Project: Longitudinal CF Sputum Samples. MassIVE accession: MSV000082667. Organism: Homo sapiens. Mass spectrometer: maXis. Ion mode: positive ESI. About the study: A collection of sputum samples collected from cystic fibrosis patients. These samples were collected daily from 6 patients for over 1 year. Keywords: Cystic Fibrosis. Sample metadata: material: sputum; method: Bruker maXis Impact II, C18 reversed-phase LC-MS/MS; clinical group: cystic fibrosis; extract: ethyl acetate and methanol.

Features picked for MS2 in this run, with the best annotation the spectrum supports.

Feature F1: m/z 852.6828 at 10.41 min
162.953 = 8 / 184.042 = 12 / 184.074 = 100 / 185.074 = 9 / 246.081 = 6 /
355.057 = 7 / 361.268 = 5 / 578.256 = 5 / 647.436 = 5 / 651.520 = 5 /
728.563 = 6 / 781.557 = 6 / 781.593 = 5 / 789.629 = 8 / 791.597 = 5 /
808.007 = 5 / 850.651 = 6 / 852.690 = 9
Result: [M+H]+ of PC O-42:4, C50H94NO7P (rule-based lipid annotation).

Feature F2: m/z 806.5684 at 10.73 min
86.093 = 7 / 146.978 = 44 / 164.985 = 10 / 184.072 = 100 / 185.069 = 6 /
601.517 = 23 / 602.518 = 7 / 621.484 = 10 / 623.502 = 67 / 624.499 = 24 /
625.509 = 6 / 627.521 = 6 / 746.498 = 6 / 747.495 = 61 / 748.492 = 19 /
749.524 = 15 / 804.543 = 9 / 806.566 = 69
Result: Ion formula C44H82NNaO8P+; adduct and structure open. Class: Glycerophospholipids. Estimated probability 0.90.
Annotated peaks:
  601.517 = C39H69O4+
  623.502 = C41H67O4+
  806.566 = C44H82NNaO8P+ (precursor)

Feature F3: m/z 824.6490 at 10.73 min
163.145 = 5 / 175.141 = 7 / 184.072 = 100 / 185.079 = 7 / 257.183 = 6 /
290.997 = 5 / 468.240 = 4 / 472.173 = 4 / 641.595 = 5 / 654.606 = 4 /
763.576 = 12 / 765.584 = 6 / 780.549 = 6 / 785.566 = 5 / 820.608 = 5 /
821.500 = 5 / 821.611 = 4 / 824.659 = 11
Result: ether phosphatidylcholine; PC O-40:4; C48H90NO7P; [M+H]+. Only the total of carbons and double bonds is known.

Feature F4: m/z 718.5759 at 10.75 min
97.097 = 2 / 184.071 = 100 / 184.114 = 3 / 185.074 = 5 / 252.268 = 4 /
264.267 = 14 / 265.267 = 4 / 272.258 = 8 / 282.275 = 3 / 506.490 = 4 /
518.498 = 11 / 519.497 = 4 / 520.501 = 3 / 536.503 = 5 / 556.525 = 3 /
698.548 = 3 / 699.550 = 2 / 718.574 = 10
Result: Lipid: PC O-32:1 (C40H80NO7P, [M+H]+).
Annotated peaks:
  252.268 = C17H34N+
  264.267 = C18H34N+
  272.258 = C16H34NO2+
  536.503 = C34H66NO3+
  718.574 = C40H81NO7P+ (precursor)

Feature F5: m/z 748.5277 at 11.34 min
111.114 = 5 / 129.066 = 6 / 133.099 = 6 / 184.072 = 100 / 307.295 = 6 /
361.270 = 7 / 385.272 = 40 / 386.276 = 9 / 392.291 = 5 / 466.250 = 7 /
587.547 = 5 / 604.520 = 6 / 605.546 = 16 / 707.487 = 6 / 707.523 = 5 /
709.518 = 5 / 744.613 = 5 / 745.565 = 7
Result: The ion is best explained as C43H75NO7P+.
Annotated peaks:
  385.272 = C25H37O3+
  392.291 = C20H43NO4P+

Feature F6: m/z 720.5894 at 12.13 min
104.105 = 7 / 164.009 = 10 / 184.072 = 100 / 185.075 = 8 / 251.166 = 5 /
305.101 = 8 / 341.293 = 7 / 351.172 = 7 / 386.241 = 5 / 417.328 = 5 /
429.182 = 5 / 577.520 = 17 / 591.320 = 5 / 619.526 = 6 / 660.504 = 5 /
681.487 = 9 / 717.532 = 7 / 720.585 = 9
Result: Ion formula C40H83NO7P+; adduct and structure open. Class: Glycerophospholipids. Estimated probability 0.93.
Annotated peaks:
  164.009 = C4H7NO4P+
  720.585 = C40H83NO7P+ (precursor)

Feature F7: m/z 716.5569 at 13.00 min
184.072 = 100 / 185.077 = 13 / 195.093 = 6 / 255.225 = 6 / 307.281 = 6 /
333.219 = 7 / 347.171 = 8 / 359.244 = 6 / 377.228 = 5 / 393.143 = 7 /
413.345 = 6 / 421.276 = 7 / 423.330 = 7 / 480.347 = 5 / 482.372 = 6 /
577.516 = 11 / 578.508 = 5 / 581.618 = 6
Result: Lipid: PC O-32:2 (C40H78NO7P, [M+H]+).
Annotated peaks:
  333.219 = C17H34O4P+
  577.516 = C37H69O4+

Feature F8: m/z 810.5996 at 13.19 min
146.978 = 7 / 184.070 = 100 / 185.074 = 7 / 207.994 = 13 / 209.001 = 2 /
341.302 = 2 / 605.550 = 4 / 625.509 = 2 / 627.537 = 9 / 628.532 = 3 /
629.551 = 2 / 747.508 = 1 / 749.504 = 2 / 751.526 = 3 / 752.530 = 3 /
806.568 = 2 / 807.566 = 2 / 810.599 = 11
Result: Ion formula C44H86NNaO8P+; adduct and structure open. Class: Glycerophospholipids. Estimated probability 0.95.
Annotated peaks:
  605.550 = C39H73O4+
  810.599 = C44H86NNaO8P+ (precursor)
